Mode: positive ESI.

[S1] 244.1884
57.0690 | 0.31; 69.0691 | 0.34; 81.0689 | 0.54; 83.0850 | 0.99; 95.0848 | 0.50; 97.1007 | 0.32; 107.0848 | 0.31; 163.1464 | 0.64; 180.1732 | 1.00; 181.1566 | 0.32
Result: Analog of Brassylic acid (O=C(O)CCCCCCCCCCCC(=O)O); mass difference -0.9840, +HN -O. Formula C13H25NO3, [M+H]+. Suggests O replaced by NH (such as acid to amide). The link is tentative. RT 428 s.
Peaks: 57.0690: C4H9+ (C9H17NO3 lost); 69.0691: C5H9+ (C8H17NO3 lost); 81.0689: C6H9+ (C7H17NO3 lost); 83.0850: C6H11+ (C7H15NO3 lost); 95.0848: C7H11+ (C6H15NO3 lost); 97.1007: C7H13+ (C6H13NO3 lost); 107.0848: C8H11+ (C5H15NO3 lost); 163.1464: C12H19+ (CH7NO3 lost); 180.1732: C12H22N+ (CH2O2 + H2O lost)

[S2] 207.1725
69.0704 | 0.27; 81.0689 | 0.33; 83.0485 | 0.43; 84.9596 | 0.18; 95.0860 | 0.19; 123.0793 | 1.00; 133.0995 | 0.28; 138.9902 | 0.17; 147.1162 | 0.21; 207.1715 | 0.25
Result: Ion formula C14H23O+; adduct and structure open. RT 536 s.
Peaks: 69.0704: C5H9+ (C9H14O lost); 81.0689: C6H9+ (C8H14O lost); 83.0485: C5H7O+ (C9H16 lost); 123.0793: C8H11O+ (C6H12 lost); 133.0995: C10H13+ (C4H10O lost); 147.1162: C11H15+ (C3H8O lost); 207.1715: C14H23O+ (precursor)

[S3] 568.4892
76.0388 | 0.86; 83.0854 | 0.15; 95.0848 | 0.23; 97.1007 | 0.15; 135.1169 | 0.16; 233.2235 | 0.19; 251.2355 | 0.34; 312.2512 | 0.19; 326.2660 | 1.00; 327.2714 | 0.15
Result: Likely formula C34H65NO5 ([M+H]+, ion C34H66NO5+). Class: Carboxylic acids and derivatives. RT 709 s.
Peaks: 76.0388: C2H6NO2+; 83.0854: C6H11+; 95.0848: C7H11+; 97.1007: C7H13+; 135.1169: C10H15+; 251.2355: C17H31O+; 312.2512: C18H34NO3+; 326.2660: C19H36NO3+
Possible structures for C34H65NO5 [M+H]+ (probability): 48% CC(C)CCCCCCCCCCCC(=O)OC(CCCCCCCCCCCC(C)C)CC(=O)NCC(=O)O; 52% not listed

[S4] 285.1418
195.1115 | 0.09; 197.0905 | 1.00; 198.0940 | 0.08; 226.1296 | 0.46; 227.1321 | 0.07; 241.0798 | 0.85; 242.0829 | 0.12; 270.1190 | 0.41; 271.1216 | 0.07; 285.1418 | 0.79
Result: Palythene, C13H20N2O5, [M+H]+, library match (level 2). SMILES CC=CNC1=C(OC)C(=NCC(=O)O)CC(O)(CO)C1 Ambiguous: CCC=NC1=C(OC)C(=NCC(=O)O)CC(O)(CO)C1 fits too. Belongs to Carboxylic acids and derivatives. RT 92 s.
Peaks: 195.1115: C10H15N2O2+ (C3H6O3 lost); 197.0905: C9H13N2O3+ (C4H8O2 lost); 226.1296: C11H18N2O3+•; 241.0798: C10H13N2O5+ (C3H8 lost); 270.1190: C12H18N2O5+•; 285.1418: C13H21N2O5+ (precursor)

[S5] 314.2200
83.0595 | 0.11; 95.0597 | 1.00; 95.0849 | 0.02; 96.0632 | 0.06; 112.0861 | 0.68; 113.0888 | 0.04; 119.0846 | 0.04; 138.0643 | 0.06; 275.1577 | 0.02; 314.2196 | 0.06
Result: Likely formula C19H27N3O ([M+H]+, ion C19H28N3O+). RT 414 s.
Peaks: 83.0595: C4H7N2+; 95.0597: C5H7N2+; 112.0861: C5H10N3+; 119.0846: C9H11+ (C10H17N3O lost); 138.0643: C6H8N3O+ (C13H20 lost); 314.2196: C19H28N3O+ (precursor)

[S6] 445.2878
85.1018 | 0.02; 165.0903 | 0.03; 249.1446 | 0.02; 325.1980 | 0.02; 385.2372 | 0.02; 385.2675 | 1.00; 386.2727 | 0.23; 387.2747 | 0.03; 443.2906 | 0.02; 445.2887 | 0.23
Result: Likely formula C25H42O5 ([M+Na]+, ion C25H42NaO5+). RT 568 s.
Peaks: 385.2675: C23H38NaO3+ (C2H4O2 lost); 445.2887: C25H42NaO5+ (precursor)

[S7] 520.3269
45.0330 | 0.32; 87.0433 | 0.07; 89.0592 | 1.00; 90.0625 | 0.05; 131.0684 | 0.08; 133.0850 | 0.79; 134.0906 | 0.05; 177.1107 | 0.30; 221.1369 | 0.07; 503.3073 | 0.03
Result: undecaethylene glycol, OCCOCCOCCOCCOCCOCCOCCOCCOCCOCCOCCO; C22H46O12, [M+NH4]+. No standard was run. Class: Organooxygen compounds. RT 338 s.
Peaks: 45.0330: C2H5O+; 87.0433: C4H7O2+; 89.0592: C4H9O2+; 133.0850: C6H13O3+; 177.1107: C8H17O4+; 221.1369: C10H21O5+
Possible structures for C22H46O12 [M+NH4]+ (probability): 94% undecaethylene glycol, OCCOCCOCCOCCOCCOCCOCCOCCOCCOCCOCCO; 6% not listed

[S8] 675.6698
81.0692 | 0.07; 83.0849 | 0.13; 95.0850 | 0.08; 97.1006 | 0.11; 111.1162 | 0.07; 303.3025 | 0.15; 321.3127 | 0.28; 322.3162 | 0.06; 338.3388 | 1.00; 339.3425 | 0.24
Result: Ion formula C44H87N2O2+; adduct and structure open. Class: Fatty Acyls. RT 662 s.
Peaks: 81.0692: C6H9+; 83.0849: C6H11+; 95.0850: C7H11+; 97.1006: C7H13+; 111.1162: C8H15+; 303.3025: C22H39+; 321.3127: C22H41O+; 338.3388: C22H44NO+

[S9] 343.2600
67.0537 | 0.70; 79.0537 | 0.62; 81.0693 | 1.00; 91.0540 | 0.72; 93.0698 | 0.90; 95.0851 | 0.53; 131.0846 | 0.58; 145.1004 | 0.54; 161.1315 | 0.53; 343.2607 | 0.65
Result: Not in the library, but it fragments like 2-Androstenone (CC12CCC3C(CCC4CC=CCC43C)C1CCC2=O) offset by +70.0419 = +C4H6O. So [M+H]+ of C23H34O2. The scaffold is a hypothesis. RT 652 s.
Peaks: 67.0537: C5H7+; 79.0537: C6H7+; 81.0693: C6H9+; 91.0540: C7H7+; 93.0698: C7H9+; 95.0851: C7H11+; 131.0846: C10H11+; 145.1004: C11H13+ (C12H22O2 lost); 161.1315: C12H17+ (C11H18O2 lost); 343.2607: C23H35O2+ (precursor)

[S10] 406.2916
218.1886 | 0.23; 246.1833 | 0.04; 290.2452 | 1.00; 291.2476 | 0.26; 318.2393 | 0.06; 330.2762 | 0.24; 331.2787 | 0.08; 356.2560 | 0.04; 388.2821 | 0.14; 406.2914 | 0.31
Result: Level 4: C24H40NO4+. RT 403 s.
Peaks: 218.1886: C15H24N+ (C9H16O4 lost); 246.1833: C16H24NO+ (C8H16O3 lost); 290.2452: C19H32NO+ (C5H8O3 lost); 318.2393: C20H32NO2+ (C4H8O2 lost); 330.2762: C22H36NO+ (C2H4O3 lost); 388.2821: C24H38NO3+ (H2O lost); 406.2914: C24H40NO4+ (precursor)

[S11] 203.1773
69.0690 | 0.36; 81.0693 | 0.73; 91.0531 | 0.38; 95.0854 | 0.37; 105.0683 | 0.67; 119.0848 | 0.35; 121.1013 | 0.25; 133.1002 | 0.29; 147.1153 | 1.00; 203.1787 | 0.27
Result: Ion formula C15H23+; adduct and structure open. RT 537 s.
Peaks: 69.0690: C5H9+ (C10H14 lost); 81.0693: C6H9+ (C9H14 lost); 91.0531: C7H7+ (C8H16 lost); 95.0854: C7H11+ (C8H12 lost); 105.0683: C8H9+ (C7H14 lost); 119.0848: C9H11+ (C6H12 lost); 121.1013: C9H13+ (C6H10 lost); 133.1002: C10H13+ (C5H10 lost); 147.1153: C11H15+ (C4H8 lost); 203.1787: C15H23+ (precursor)

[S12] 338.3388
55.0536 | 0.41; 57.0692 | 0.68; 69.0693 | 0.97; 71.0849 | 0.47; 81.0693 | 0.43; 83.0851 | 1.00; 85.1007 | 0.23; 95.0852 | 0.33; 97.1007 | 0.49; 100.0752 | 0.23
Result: Ion formula C22H44NO+; adduct and structure open. Class: Fatty Acyls. RT 661 s.
Peaks: 55.0536: C4H7+; 57.0692: C4H9+; 69.0693: C5H9+; 71.0849: C5H11+; 81.0693: C6H9+; 83.0851: C6H11+; 85.1007: C6H13+; 95.0852: C7H11+; 97.1007: C7H13+; 100.0752: C5H10NO+

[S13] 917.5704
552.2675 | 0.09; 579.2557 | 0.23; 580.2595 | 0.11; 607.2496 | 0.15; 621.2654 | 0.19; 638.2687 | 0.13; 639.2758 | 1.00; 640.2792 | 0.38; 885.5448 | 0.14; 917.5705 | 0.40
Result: Not annotated. RT 773 s.

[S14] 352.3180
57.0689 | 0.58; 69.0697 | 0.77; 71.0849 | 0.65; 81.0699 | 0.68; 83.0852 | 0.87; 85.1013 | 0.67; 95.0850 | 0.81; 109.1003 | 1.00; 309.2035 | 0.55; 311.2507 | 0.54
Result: Ion formula C22H42NO2+; adduct and structure open. RT 594 s.
Peaks: 57.0689: C4H9+; 69.0697: C5H9+; 71.0849: C5H11+; 81.0699: C6H9+; 83.0852: C6H11+; 85.1013: C6H13+; 95.0850: C7H11+; 109.1003: C8H13+

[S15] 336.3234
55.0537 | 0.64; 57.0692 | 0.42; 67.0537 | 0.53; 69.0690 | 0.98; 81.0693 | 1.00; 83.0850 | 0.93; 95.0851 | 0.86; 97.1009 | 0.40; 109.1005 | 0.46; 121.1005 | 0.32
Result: Ion formula C22H42NO+; adduct and structure open. RT 588 s.
Peaks: 55.0537: C4H7+; 57.0692: C4H9+; 67.0537: C5H7+; 69.0690: C5H9+; 81.0693: C6H9+; 83.0850: C6H11+; 95.0851: C7H11+; 97.1009: C7H13+; 109.1005: C8H13+; 121.1005: C9H13+

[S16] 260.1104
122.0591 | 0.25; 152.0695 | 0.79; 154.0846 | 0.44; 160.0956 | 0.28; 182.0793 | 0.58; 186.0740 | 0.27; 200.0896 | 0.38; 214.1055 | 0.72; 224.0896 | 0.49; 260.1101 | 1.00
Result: Likely formula C11H17NO6 ([M+H]+, ion C11H18NO6+). Class: Carboxylic acids and derivatives. RT 75 s.
Peaks: 122.0591: C7H8NO+ (C4H10O5 lost); 152.0695: C8H10NO2+ (C3H8O4 lost); 154.0846: C8H12NO2+ (C3H6O4 lost); 160.0956: C7H14NO3+ (C4H4O3 lost); 182.0793: C9H12NO3+ (C2H6O3 lost); 186.0740: C8H12NO4+ (C3H6O2 lost); 200.0896: C9H14NO4+ (C2H4O2 lost); 214.1055: C10H16NO4+ (CH2O2 lost); 224.0896: C11H14NO4+ (2 H2O lost); 260.1101: C11H18NO6+ (precursor)

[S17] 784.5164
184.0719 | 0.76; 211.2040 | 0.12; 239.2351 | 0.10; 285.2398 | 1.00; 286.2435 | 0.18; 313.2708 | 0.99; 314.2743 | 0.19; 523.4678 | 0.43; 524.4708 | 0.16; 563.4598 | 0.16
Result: [M+NH4]+ of SQDG 14:0_16:0, C39H74O12S (rule-based lipid annotation). Branching and the place of the chain on the backbone are not determined. RT 946 s.
Peaks: 211.2040: C14H27O+; 239.2351: C16H31O+; 285.2398: C17H33O3+; 313.2708: C19H37O3+; 523.4678: C33H63O4+

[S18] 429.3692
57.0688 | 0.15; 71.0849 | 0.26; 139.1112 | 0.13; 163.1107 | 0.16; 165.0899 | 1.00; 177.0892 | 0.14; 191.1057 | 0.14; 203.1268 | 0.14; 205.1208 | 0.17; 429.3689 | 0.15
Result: Ion formula C29H49O2+; adduct and structure open. Class: Prenol lipids. RT 695 s.
Peaks: 57.0688: C4H9+; 71.0849: C5H11+; 139.1112: C9H15O+; 163.1107: C11H15O+; 165.0899: C10H13O2+; 177.0892: C11H13O2+; 191.1057: C12H15O2+; 205.1208: C13H17O2+; 429.3689: C29H49O2+ (precursor)

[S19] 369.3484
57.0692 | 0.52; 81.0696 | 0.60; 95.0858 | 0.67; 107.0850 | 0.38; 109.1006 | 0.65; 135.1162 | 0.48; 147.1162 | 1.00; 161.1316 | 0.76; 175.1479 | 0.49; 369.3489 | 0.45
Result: Ion formula C27H45+; adduct and structure open. Class: Steroids and steroid derivatives. RT 707 s.
Peaks: 57.0692: C4H9+; 81.0696: C6H9+; 95.0858: C7H11+; 107.0850: C8H11+; 109.1006: C8H13+; 135.1162: C10H15+; 147.1162: C11H15+; 161.1316: C12H17+; 175.1479: C13H19+ (C14H26 lost); 369.3489: C27H45+ (precursor)

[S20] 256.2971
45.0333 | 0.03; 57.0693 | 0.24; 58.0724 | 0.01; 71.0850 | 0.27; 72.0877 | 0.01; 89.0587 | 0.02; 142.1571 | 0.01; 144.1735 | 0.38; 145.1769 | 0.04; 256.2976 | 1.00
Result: Ion formula C17H38N+; adduct and structure open. RT 779 s.
Peaks: 57.0693: C4H9+ (C13H29N lost); 71.0850: C5H11+ (C12H27N lost); 144.1735: C9H22N+ (C8H16 lost); 256.2976: C17H38N+ (precursor)

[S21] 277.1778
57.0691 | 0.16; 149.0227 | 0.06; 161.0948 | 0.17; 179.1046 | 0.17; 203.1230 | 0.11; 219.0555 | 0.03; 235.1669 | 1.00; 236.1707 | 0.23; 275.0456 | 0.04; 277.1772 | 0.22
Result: Ion formula C17H25O3+; adduct and structure open. RT 479 s.
Peaks: 57.0691: C4H9+; 149.0227: C8H5O3+ (C9H20 lost); 161.0948: C11H13O+ (C6H12O2 lost); 179.1046: C11H15O2+ (C6H10O lost); 235.1669: C15H23O2+ (C2H2O lost); 277.1772: C17H25O3+ (precursor)
Possible structures for C17H24O3 [M+H]+ (probability): 26% CC(=O)OC=C1C=C(C(C)(C)C)C(=O)C(C(C)(C)C)=C1; 3% (3,6-ditert-butyl-2-formylphenyl) acetate, CC(=O)Oc1c(C(C)(C)C)ccc(C(C)(C)C)c1C=O; 71% not listed

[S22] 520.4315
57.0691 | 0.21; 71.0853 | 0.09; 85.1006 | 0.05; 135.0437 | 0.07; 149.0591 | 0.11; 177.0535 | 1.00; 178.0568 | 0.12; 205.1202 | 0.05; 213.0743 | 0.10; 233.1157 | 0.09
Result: Likely formula C32H54O4 ([M+NH4]+, ion C32H58NO4+). RT 719 s.
Peaks: 57.0691: C4H9+; 71.0853: C5H11+; 85.1006: C6H13+; 135.0437: C8H7O2+; 149.0591: C9H9O2+; 177.0535: C10H9O3+; 205.1202: C13H17O2+; 233.1157: C14H17O3+

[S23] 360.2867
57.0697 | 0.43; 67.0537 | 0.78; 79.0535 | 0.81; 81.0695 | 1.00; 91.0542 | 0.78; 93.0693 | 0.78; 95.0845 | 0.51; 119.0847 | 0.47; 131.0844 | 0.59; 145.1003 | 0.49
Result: Best ion formula, uncertain: C23H38NO2+. RT 654 s.
Peaks: 57.0697: C4H9+; 67.0537: C5H7+; 79.0535: C6H7+; 81.0695: C6H9+; 91.0542: C7H7+; 93.0693: C7H9+; 95.0845: C7H11+; 119.0847: C9H11+; 131.0844: C10H11+; 145.1003: C11H13+

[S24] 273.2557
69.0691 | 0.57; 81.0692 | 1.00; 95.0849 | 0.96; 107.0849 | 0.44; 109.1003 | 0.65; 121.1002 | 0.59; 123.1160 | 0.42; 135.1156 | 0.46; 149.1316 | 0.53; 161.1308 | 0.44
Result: Ion formula C20H33+; adduct and structure open. RT 602 s.
Peaks: 69.0691: C5H9+; 81.0692: C6H9+ (C14H24 lost); 95.0849: C7H11+ (C13H22 lost); 107.0849: C8H11+ (C12H22 lost); 109.1003: C8H13+ (C12H20 lost); 121.1002: C9H13+ (C11H20 lost); 123.1160: C9H15+ (C11H18 lost); 135.1156: C10H15+ (C10H18 lost); 149.1316: C11H17+ (C9H16 lost); 161.1308: C12H17+ (C8H16 lost)

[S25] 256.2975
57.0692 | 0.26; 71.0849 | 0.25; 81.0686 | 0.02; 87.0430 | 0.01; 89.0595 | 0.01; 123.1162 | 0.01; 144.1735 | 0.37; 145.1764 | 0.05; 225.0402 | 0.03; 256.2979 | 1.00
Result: Ion formula C17H38N+; adduct and structure open. Class: Organonitrogen compounds. RT 456 s.
Peaks: 57.0692: C4H9+ (C13H29N lost); 71.0849: C5H11+ (C12H27N lost); 144.1735: C9H22N+ (C8H16 lost); 256.2979: C17H38N+ (precursor)

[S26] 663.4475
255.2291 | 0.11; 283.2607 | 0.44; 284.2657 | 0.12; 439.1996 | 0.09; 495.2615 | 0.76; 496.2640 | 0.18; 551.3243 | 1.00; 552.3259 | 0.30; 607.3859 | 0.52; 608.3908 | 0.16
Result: Level 3: C42H63O4P | [M+H]+ | Tris(2,4-di-tert-butylphenyl)phosphate or isomer | CC(C)(C)c1ccc(OP(=O)(Oc2ccc(C(C)(C)C)cc2C(C)(C)C)Oc2ccc(C(C)(C)C)cc2C(C)(C)C)c(C(C)(C)C)c1. Class: Organic phosphoric acids and derivatives. RT 731 s.
Peaks: 439.1996: C26H32O4P+; 551.3243: C34H48O4P+ (C8H16 lost)

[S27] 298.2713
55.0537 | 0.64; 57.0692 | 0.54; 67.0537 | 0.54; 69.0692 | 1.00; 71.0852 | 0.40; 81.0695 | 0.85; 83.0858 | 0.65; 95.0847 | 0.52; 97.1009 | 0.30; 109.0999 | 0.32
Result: Ion formula C18H36NO2+; adduct and structure open. RT 558 s.
Peaks: 55.0537: C4H7+; 57.0692: C4H9+; 67.0537: C5H7+; 69.0692: C5H9+; 71.0852: C5H11+; 81.0695: C6H9+; 83.0858: C6H11+; 95.0847: C7H11+; 97.1009: C7H13+; 109.0999: C8H13+ (C10H23NO2 lost)

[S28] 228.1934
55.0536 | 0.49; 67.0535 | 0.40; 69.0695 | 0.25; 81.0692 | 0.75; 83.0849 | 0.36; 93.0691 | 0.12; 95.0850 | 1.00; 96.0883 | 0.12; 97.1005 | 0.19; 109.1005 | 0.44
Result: Ion formula C13H26NO2+; adduct and structure open. RT 463 s.
Peaks: 55.0536: C4H7+ (C9H19NO2 lost); 67.0535: C5H7+ (C8H19NO2 lost); 69.0695: C5H9+ (C8H17NO2 lost); 81.0692: C6H9+ (C7H17NO2 lost); 83.0849: C6H11+ (C7H15NO2 lost); 93.0691: C7H9+ (C6H17NO2 lost); 95.0850: C7H11+ (C6H15NO2 lost); 97.1005: C7H13+ (C6H13NO2 lost); 109.1005: C8H13+ (C5H13NO2 lost)

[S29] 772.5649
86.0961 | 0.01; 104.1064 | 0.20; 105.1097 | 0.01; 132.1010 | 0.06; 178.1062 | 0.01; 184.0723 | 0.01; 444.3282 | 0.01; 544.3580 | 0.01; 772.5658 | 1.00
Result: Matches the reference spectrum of DGCC 14:0_22:6: C46H77NO8, ion [M+H]+. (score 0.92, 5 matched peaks). RT 624 s.
Peaks: 104.1064: C5H14NO+; 132.1010: C6H14NO2+; 178.1062: C7H16NO4+; 444.3282: C24H46NO6+; 544.3580: C32H50NO6+; 772.5658: C46H78NO8+ (precursor)

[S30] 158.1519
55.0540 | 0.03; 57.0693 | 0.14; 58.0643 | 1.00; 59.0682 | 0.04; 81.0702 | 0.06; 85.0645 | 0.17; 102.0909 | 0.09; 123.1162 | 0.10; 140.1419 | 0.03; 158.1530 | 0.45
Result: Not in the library, but it fragments like 1,2,2,6,6-Pentamethylpiperidin-4-ol (CN1C(C)(C)CC(O)CC1(C)C) offset by -14.0157 = -CH2. That gives C9H19NO ([M+H]+). Likely change: one CH2 fewer (demethylated form or lower homolog). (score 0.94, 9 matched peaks). RT 820 s.
Peaks: 57.0693: C4H9+ (C5H11NO lost); 58.0643: C3H8N+ (C6H12O lost); 81.0702: C6H9+ (C3H11NO lost); 85.0645: C5H9O+ (C4H11N lost); 102.0909: C5H12NO+ (C4H8 lost); 123.1162: C9H15+ (H2O + NH3 lost); 158.1530: C9H20NO+ (precursor)

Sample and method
Organisms in the study include: Taonia atomaria, Dictyota dichotoma, Dictyota spiralis, Padina pavonica
Instrument: HR-LCMS q-Tof
Material: brown alga thallus
Project: 4 seaweed surface and total metabolome Villefranche CMAPO project
